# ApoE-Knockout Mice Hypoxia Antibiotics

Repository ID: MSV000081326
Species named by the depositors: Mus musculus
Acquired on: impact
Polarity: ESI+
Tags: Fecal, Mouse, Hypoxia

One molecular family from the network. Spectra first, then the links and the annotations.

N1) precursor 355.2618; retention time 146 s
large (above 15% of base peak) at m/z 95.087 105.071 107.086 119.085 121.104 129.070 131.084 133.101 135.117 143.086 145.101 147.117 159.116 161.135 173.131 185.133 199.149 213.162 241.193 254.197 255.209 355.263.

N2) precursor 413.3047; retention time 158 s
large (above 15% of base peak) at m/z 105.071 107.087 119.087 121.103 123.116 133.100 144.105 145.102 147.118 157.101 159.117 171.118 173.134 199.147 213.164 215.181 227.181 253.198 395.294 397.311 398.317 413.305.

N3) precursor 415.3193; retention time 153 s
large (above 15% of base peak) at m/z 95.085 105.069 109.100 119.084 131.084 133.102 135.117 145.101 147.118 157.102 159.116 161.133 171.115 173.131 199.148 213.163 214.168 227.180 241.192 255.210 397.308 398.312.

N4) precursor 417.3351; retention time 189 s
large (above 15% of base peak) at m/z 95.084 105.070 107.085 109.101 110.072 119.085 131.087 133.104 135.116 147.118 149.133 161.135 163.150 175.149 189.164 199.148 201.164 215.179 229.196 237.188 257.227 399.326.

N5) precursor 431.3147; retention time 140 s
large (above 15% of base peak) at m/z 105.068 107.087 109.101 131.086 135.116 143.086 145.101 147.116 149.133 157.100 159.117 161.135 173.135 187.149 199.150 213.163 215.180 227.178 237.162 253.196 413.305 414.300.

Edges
N5 vs N3: delta m/z 15.995, +O
N3 vs N2: delta m/z 2.015, +H2
N3 vs N1: delta m/z 60.057, +C3H8O
N4 vs N3: delta m/z 2.016, +H2

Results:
N3: C27H46O5, seen as [M+H-2H2O]+. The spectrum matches trihydroxycholestanoic acid, CC(CCCC(C)C1CCC2C3C(O)CC4CC(O)CCC4(C)C3CC(O)C12C)C(=O)O (MSI level 2).
N5: Assigned ions: 413.305 C27H41O3+, 199.150 C15H19+, 159.117 C12H15+, 147.116 C11H15+. The ion is C27H43O4+. Estimated probability 1.00.
N2: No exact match. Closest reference: Latimerol, CC(CCCC(CO)CO)C1CCC2C3C(O)CC4CC(O)CCC4(C)C3CC(O)C12C ([M+H-2H2O]+ 417.3363), shifted by -4.0313 (-H4). Ion formula C27H41O3+. Treat the relationship as a lead only.
N1: Fragment formulas: 199.149 C15H19+, 185.133 C14H17+, 159.116 C12H15+, 147.117 C11H15+, 145.101 C11H13+, 133.101 C10H13+. The ion is C24H35O2+. Likely class: Steroids and steroid derivatives. Possibly formed in the source. Estimated probability 0.98.
N4: The ion is C27H45O3+. Likely class: Steroids and steroid derivatives.
